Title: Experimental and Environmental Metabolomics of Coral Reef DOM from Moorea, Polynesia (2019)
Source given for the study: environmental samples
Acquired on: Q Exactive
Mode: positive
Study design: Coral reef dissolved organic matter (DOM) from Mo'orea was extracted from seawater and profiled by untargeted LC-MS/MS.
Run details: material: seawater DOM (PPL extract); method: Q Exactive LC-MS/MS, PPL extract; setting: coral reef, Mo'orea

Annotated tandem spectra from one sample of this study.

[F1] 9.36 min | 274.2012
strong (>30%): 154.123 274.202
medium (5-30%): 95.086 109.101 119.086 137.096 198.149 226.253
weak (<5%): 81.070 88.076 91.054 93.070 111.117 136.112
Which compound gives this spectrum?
The ion is C14H28NO4+. Estimated probability 0.91.
Peaks:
- 95.086 C7H11+ (C7H17NO4 lost)
- 109.101 C8H13+ (C6H15NO4 lost)
- 119.086 C9H11+ (C5H17NO4 lost)
- 137.096 C9H13O+ (C5H15NO3 lost)
- 154.123 C9H16NO+ (C5H12O3 lost)
- 198.149 C11H20NO2+ (C3H8O2 lost)
- 274.202 precursor

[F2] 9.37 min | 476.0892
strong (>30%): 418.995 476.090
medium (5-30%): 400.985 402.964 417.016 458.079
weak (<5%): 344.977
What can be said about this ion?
Unknown.

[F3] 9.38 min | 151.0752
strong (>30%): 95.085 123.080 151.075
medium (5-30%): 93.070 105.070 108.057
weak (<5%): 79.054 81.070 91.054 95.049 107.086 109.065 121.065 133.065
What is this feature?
The ion is C9H11O2+. Estimated probability 1.00.
Peaks:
- 79.054 C6H7+ (C3H4O2 lost)
- 93.070 C7H9+ (C2H2O2 lost)
- 95.049 C6H7O+ (C3H4O lost)
- 95.085 C7H11+ (C2O2 lost)
- 105.070 C8H9+ (CH2O2 lost)
- 121.065 C8H9O+ (CH2O lost)
- 123.080 C8H11O+ (CO lost)
- 151.075 precursor

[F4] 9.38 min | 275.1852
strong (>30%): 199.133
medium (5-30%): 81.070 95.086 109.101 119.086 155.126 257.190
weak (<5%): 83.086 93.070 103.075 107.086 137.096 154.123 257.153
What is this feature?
Likely formula C14H26O5 ([M+H]+, ion C14H27O5+). Likely class: Fatty Acyls. Estimated probability 0.94.
Peaks:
- 81.070 C6H9+ (C8H18O5 lost)
- 95.086 C7H11+ (C7H16O5 lost)
- 103.075 C5H11O2+ (C9H16O3 lost)
- 109.101 C8H13+ (C6H14O5 lost)
- 119.086 C9H11+ (C5H16O5 lost)
- 199.133 C11H19O3+ (C3H8O2 lost)

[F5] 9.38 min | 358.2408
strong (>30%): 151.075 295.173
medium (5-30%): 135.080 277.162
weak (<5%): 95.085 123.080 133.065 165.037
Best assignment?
C19H36NO3S+ fits the precursor and fragments; [M+H]+ of C19H35NO3S. Structure not assigned.
Peaks:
- 135.080 C9H11O+
- 151.075 C9H11O2+
- 165.037 C9H9OS+ (C10H27NO2 lost)
- 277.162 C17H25OS+ (C2H11NO2 lost)
- 295.173 C17H27O2S+ (C2H9NO lost)

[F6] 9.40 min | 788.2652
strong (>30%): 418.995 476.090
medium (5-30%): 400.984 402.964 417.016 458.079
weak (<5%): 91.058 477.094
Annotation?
Not annotated.

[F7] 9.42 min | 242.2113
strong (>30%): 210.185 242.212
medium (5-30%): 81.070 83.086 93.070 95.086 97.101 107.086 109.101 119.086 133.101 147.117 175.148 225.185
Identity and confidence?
The ion is C14H28NO2+. Estimated probability 1.00.
Peaks:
- 81.070 C6H9+ (C8H19NO2 lost)
- 83.086 C6H11+ (C8H17NO2 lost)
- 93.070 C7H9+ (C7H19NO2 lost)
- 95.086 C7H11+ (C7H17NO2 lost)
- 97.101 C7H13+ (C7H15NO2 lost)
- 107.086 C8H11+ (C6H17NO2 lost)
- 109.101 C8H13+ (C6H15NO2 lost)
- 119.086 C9H11+ (C5H17NO2 lost)
- 133.101 C10H13+ (C4H15NO2 lost)
- 147.117 C11H15+ (C3H13NO2 lost)
- 175.148 C13H19+ (CH9NO2 lost)
- 210.185 C13H24NO+ (CH4O lost)
- 225.185 C14H25O2+ (NH3 lost)
- 242.212 precursor

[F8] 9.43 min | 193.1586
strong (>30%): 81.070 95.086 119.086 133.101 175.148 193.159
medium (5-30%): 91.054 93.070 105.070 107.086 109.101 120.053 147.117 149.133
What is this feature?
The ion is C13H21O+. Possibly formed in the source. Estimated probability 1.00.
Peaks:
- 81.070 C6H9+ (C7H12O lost)
- 91.054 C7H7+ (C6H14O lost)
- 93.070 C7H9+ (C6H12O lost)
- 95.086 C7H11+ (C6H10O lost)
- 105.070 C8H9+ (C5H12O lost)
- 107.086 C8H11+ (C5H10O lost)
- 109.101 C8H13+ (C5H8O lost)
- 119.086 C9H11+ (C4H10O lost)
- 133.101 C10H13+ (C3H8O lost)
- 147.117 C11H15+ (C2H6O lost)
- 149.133 C11H17+ (C2H4O lost)
- 175.148 C13H19+ (H2O lost)
- 193.159 precursor

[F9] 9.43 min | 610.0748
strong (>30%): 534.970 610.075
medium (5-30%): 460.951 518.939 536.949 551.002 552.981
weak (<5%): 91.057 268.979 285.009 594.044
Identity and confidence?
Not annotated.

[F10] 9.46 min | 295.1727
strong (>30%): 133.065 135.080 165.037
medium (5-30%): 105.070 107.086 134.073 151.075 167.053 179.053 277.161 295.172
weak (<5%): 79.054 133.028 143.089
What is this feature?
Ion formula probably C17H27O2S+. Estimated probability 0.79.
Peaks:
- 79.054 C6H7+
- 105.070 C8H9+ (C9H18O2S lost)
- 107.086 C8H11+ (C9H16O2S lost)
- 133.028 C8H5O2+ (C9H22S lost)
- 133.065 C9H9O+ (C8H18OS lost)
- 134.073 C9H10O+•
- 135.080 C9H11O+ (C8H16OS lost)
- 143.089 C8H15S+ (C9H12O2 lost)
- 151.075 C9H11O2+ (C8H16S lost)
- 165.037 C9H9OS+ (C8H18O lost)
- 167.053 C9H11OS+ (C8H16O lost)
- 179.053 C10H11OS+ (C7H16O lost)
- 295.172 precursor

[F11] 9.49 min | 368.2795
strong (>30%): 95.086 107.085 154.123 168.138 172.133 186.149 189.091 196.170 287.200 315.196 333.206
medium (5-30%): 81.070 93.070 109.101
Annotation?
The ion is C21H38NO4+. Estimated probability 0.96.
Peaks:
- 81.070 C6H9+
- 93.070 C7H9+
- 95.086 C7H11+
- 107.085 C8H11+
- 109.101 C8H13+
- 154.123 C9H16NO+
- 168.138 C10H18NO+
- 172.133 C9H18NO2+ (C12H20O2 lost)
- 186.149 C10H20NO2+ (C11H18O2 lost)
- 189.091 C12H13O2+ (C9H25NO2 lost)
- 196.170 C12H22NO+ (C9H16O3 lost)
- 287.200 C19H27O2+ (C2H11NO2 lost)

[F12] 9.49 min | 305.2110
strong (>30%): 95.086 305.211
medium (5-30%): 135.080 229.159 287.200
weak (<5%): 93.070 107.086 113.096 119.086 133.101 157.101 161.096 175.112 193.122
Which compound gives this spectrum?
The ion is C19H29O3+. Estimated probability 1.00.
Peaks:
- 93.070 C7H9+
- 95.086 C7H11+
- 107.086 C8H11+ (C11H18O3 lost)
- 113.096 C7H13O+ (C12H16O2 lost)
- 119.086 C9H11+ (C10H18O3 lost)
- 135.080 C9H11O+ (C10H18O2 lost)
- 157.101 C12H13+ (C7H16O3 lost)
- 161.096 C11H13O+ (C8H16O2 lost)
- 193.122 C12H17O2+ (C7H12O lost)
- 229.159 C16H21O+ (C3H8O2 lost)
- 287.200 C19H27O2+ (H2O lost)
- 305.211 precursor

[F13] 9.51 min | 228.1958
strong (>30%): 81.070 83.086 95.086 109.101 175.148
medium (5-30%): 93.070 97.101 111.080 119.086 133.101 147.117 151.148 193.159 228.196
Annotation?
The ion is C13H26NO2+. Likely class: Fatty Acyls. Estimated probability 1.00.
Peaks:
- 81.070 C6H9+ (C7H17NO2 lost)
- 83.086 C6H11+ (C7H15NO2 lost)
- 93.070 C7H9+ (C6H17NO2 lost)
- 95.086 C7H11+ (C6H15NO2 lost)
- 97.101 C7H13+ (C6H13NO2 lost)
- 109.101 C8H13+ (C5H13NO2 lost)
- 111.080 C7H11O+ (C6H15NO lost)
- 119.086 C9H11+ (C4H15NO2 lost)
- 133.101 C10H13+ (C3H13NO2 lost)
- 147.117 C11H15+ (C2H11NO2 lost)
- 151.148 C11H19+ (C2H7NO2 lost)
- 175.148 C13H19+ (2 H2O + NH3 lost)
- 193.159 C13H21O+ (H2O + NH3 lost)
- 228.196 precursor

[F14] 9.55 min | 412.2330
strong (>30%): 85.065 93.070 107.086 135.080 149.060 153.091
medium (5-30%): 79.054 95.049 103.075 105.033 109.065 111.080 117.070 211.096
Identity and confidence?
Likely formula C21H30O7 ([M+NH4]+, ion C21H34NO7+). Estimated probability 0.93.
Chance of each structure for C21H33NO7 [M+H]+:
- COC1COC(=O)CC=CC(C)C(OC)COC(=O)C(C)NC(=O)CC=CC1C: 0.14
- other: 0.86
Peaks:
- 79.054 C6H7+
- 85.065 C5H9O+
- 93.070 C7H9+
- 95.049 C6H7O+
- 103.075 C5H11O2+
- 105.033 C7H5O+
- 107.086 C8H11+
- 109.065 C7H9O+
- 111.080 C7H11O+
- 117.070 C9H9+
- 135.080 C9H11O+
- 149.060 C9H9O2+
- 153.091 C9H13O2+
- 211.096 C11H15O4+

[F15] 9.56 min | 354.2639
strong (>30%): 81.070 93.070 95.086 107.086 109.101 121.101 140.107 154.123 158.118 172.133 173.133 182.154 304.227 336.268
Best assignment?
The ion is C20H36NO4+. Estimated probability 1.00.
Peaks:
- 81.070 C6H9+
- 93.070 C7H9+
- 95.086 C7H11+
- 107.086 C8H11+
- 109.101 C8H13+
- 121.101 C9H13+
- 154.123 C9H16NO+
- 158.118 C8H16NO2+ (C12H20O2 lost)
- 172.133 C9H18NO2+ (C11H18O2 lost)
- 173.133 C13H17+ (C7H19NO4 lost)
- 182.154 C11H20NO+ (C9H16O3 lost)
- 304.227 C19H30NO2+ (CH6O2 lost)

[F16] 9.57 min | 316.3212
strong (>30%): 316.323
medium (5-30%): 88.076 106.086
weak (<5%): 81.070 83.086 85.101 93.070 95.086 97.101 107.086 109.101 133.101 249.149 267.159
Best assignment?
Not annotated.

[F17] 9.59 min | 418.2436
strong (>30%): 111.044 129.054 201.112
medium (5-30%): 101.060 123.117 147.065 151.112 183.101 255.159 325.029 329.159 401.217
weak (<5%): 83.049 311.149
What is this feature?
The ion is C20H36NO8+. Estimated probability 1.00.
Peaks:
- 83.049 C5H7O+
- 101.060 C5H9O2+
- 111.044 C6H7O2+
- 123.117 C9H15+
- 129.054 C6H9O3+
- 147.065 C6H11O4+
- 151.112 C10H15O+
- 183.101 C10H15O3+
- 201.112 C10H17O4+
- 255.159 C14H23O4+ (C6H13NO4 lost)
- 329.159 C16H25O7+ (C4H11NO lost)
- 401.217 C20H33O8+ (NH3 lost)

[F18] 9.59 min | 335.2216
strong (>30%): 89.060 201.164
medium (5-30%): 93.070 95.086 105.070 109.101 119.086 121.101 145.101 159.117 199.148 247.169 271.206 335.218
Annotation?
Likely formula C20H30O4 ([M+H]+, ion C20H31O4+). Estimated probability 0.96.
Chance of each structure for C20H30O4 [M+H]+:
- CC(C)C1(O)C=C2C(=O)CC3C(C)(C(=O)O)CCCC3(C)C2CC1: 0.08
- CC1(C(=O)O)CCCC2(C)C3CC4OC(C)(C)C4(O)C=C3CCC12: 0.04
- other: 0.88
Peaks:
- 93.070 C7H9+
- 95.086 C7H11+
- 105.070 C8H9+
- 109.101 C8H13+
- 119.086 C9H11+
- 121.101 C9H13+
- 145.101 C11H13+ (C9H18O4 lost)
- 159.117 C12H15+ (C8H16O4 lost)
- 199.148 C15H19+ (C5H12O4 lost)
- 201.164 C15H21+ (C5H10O4 lost)
- 247.169 C16H23O2+ (C4H8O2 lost)
- 271.206 C19H27O+ (CH2O2 + H2O lost)

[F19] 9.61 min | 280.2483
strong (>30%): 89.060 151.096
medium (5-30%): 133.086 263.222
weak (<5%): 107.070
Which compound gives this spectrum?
Likely formula C14H30O4 ([M+NH4]+, ion C14H34NO4+). Likely class: Organooxygen compounds. Estimated probability 0.99.
Chance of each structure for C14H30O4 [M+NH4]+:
- 2-[2-(2-octoxyethoxy)ethoxy]ethanol, CCCCCCCCOCCOCCOCCO: 0.43
- other: 0.57
Peaks:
- 107.070 C4H11O3+ (C10H23NO lost)
- 151.096 C6H15O4+ (C8H19N lost)
- 263.222 C14H31O4+ (NH3 lost)

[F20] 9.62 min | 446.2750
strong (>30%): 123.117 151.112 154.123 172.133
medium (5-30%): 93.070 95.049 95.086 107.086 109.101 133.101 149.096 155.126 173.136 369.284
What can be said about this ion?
The ion is C22H40NO8+. Estimated probability 0.99.
Peaks:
- 93.070 C7H9+
- 95.049 C6H7O+
- 95.086 C7H11+
- 107.086 C8H11+
- 109.101 C8H13+
- 123.117 C9H15+
- 133.101 C10H13+
- 149.096 C10H13O+
- 151.112 C10H15O+
- 154.123 C9H16NO+
- 172.133 C9H18NO2+

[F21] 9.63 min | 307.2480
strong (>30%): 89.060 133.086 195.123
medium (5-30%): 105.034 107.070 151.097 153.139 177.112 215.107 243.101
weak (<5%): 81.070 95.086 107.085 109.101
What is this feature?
Likely formula C16H34O5 ([M+H]+, ion C16H35O5+). Likely class: Organooxygen compounds. Estimated probability 0.99.
Chance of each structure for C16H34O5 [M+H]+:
- CCCCCCCCOCCOCCOCCOCCO: 0.28
- other: 0.72
Peaks:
- 81.070 C6H9+
- 89.060 C4H9O2+
- 95.086 C7H11+
- 107.070 C4H11O3+
- 133.086 C6H13O3+ (C10H22O2 lost)
- 151.097 C6H15O4+ (C10H20O lost)
- 177.112 C8H17O4+ (C8H18O lost)
- 195.123 C8H19O5+ (C8H16 lost)

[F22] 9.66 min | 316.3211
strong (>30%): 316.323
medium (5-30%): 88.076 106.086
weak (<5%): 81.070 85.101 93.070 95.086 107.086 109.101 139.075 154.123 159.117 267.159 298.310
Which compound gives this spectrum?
The ion is C19H42NO2+. Estimated probability 1.00.
Peaks:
- 85.101 C6H13+
- 95.086 C7H11+
- 107.086 C8H11+
- 109.101 C8H13+
- 298.310 C19H40NO+ (H2O lost)
- 316.323 precursor

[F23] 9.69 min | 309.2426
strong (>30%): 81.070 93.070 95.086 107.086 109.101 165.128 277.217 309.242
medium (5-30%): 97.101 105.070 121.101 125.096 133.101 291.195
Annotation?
Level 3: related to FA 18:3;O, with +CH2 (+14.0157 Da). Likely C19H32O3, observed as [M+H]+. The scaffold is a hypothesis.
Peaks:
- 81.070 C6H9+
- 93.070 C7H9+
- 95.086 C7H11+
- 97.101 C7H13+
- 105.070 C8H9+
- 107.086 C8H11+
- 109.101 C8H13+
- 121.101 C9H13+ (C10H20O3 lost)
- 125.096 C8H13O+ (C11H20O2 lost)
- 133.101 C10H13+ (C9H20O3 lost)
- 165.128 C11H17O+ (C8H16O2 lost)
- 277.217 C18H29O2+ (CH4O lost)
- 309.242 precursor

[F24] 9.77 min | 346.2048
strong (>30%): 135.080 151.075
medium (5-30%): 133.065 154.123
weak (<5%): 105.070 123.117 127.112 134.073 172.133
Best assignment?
Ion C17H32NO4S+; neutral C17H31NO4S, RDBE 3; structure open.
Peaks:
- 133.065 C9H9O+
- 135.080 C9H11O+
- 151.075 C9H11O2+ (C8H21NO2S lost)
- 154.123 C9H16NO+ (C8H16O3S lost)
- 172.133 C9H18NO2+ (C8H14O2S lost)

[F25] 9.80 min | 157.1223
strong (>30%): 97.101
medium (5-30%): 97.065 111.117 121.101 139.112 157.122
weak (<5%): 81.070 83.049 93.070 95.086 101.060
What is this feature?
Likely formula C9H16O2 ([M+H]+, ion C9H17O2+). Likely class: Lactones. Estimated probability 0.98.
Chance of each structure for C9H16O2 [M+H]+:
- 3-Methyl-4-octanolide, CCCCC1OC(=O)CC1C: 0.15
- 4,4-dimethyl-5-propan-2-yloxolan-2-one, CC(C)C1OC(=O)CC1(C)C: 0.06
- 4-butyl-4-methyloxolan-2-one, CCCCC1(C)COC(=O)C1: 0.05
- other: 0.74
Peaks:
- 83.049 C5H7O+ (C4H10O lost)
- 93.070 C7H9+ (C2H8O2 lost)
- 95.086 C7H11+ (C2H6O2 lost)
- 97.065 C6H9O+ (C3H8O lost)
- 97.101 C7H13+ (C2H4O2 lost)
- 111.117 C8H15+ (CH2O2 lost)
- 121.101 C9H13+ (2 H2O lost)
- 139.112 C9H15O+ (H2O lost)
- 157.122 precursor

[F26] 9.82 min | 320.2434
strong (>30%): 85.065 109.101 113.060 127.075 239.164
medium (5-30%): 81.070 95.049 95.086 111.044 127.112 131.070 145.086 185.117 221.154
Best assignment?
Likely formula C16H30O5 ([M+NH4]+, ion C16H34NO5+). Estimated probability 0.91.
Peaks:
- 81.070 C6H9+
- 85.065 C5H9O+
- 95.049 C6H7O+
- 95.086 C7H11+
- 109.101 C8H13+
- 111.044 C6H7O2+
- 113.060 C6H9O2+
- 127.075 C7H11O2+ (C9H23NO3 lost)
- 127.112 C8H15O+ (C8H19NO4 lost)
- 131.070 C6H11O3+ (C10H23NO2 lost)
- 145.086 C7H13O3+ (C9H21NO2 lost)
- 221.154 C14H21O2+ (C2H13NO3 lost)
- 239.164 C14H23O3+ (C2H11NO2 lost)

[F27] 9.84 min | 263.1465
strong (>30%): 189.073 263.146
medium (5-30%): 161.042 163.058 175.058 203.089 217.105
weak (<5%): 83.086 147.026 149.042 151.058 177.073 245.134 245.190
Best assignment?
The ion is C16H23OS+. Estimated probability 0.91.
Peaks:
- 83.086 C6H11+ (C10H12OS lost)
- 147.026 C9H7S+ (C7H16O lost)
- 149.042 C9H9S+ (C7H14O lost)
- 151.058 C9H11S+ (C7H12O lost)
- 161.042 C10H9S+ (C6H14O lost)
- 163.058 C10H11S+ (C6H12O lost)
- 175.058 C11H11S+ (C5H12O lost)
- 177.073 C11H13S+ (C5H10O lost)
- 189.073 C12H13S+ (C4H10O lost)
- 203.089 C13H15S+ (C3H8O lost)
- 217.105 C14H17S+ (C2H6O lost)
- 263.146 precursor

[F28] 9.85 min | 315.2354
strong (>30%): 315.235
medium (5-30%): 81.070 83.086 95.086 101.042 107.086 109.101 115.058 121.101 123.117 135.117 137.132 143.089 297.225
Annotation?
The ion is best explained as C18H35O2S+.
Peaks:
- 81.070 C6H9+
- 83.086 C6H11+
- 95.086 C7H11+
- 101.042 C5H9S+
- 107.086 C8H11+
- 109.101 C8H13+
- 115.058 C6H11S+
- 121.101 C9H13+ (C9H22O2S lost)
- 123.117 C9H15+ (C9H20O2S lost)
- 135.117 C10H15+ (C8H20O2S lost)
- 137.132 C10H17+ (C8H18O2S lost)
- 143.089 C8H15S+ (C10H20O2 lost)
- 297.225 C18H33OS+ (H2O lost)
- 315.235 precursor

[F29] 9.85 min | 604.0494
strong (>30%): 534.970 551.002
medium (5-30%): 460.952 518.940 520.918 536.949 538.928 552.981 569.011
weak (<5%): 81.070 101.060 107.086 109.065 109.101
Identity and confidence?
No confident match or formula.

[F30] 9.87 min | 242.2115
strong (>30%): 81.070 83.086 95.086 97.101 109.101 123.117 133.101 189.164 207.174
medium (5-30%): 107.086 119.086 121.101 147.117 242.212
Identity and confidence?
The ion is C14H28NO2+. Estimated probability 1.00.
Peaks:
- 81.070 C6H9+ (C8H19NO2 lost)
- 83.086 C6H11+ (C8H17NO2 lost)
- 95.086 C7H11+ (C7H17NO2 lost)
- 97.101 C7H13+ (C7H15NO2 lost)
- 107.086 C8H11+ (C6H17NO2 lost)
- 109.101 C8H13+ (C6H15NO2 lost)
- 119.086 C9H11+ (C5H17NO2 lost)
- 121.101 C9H13+ (C5H15NO2 lost)
- 123.117 C9H15+ (C5H13NO2 lost)
- 133.101 C10H13+ (C4H15NO2 lost)
- 147.117 C11H15+ (C3H13NO2 lost)
- 189.164 C14H21+ (2 H2O + NH3 lost)
- 207.174 C14H23O+ (H2O + NH3 lost)
- 242.212 precursor
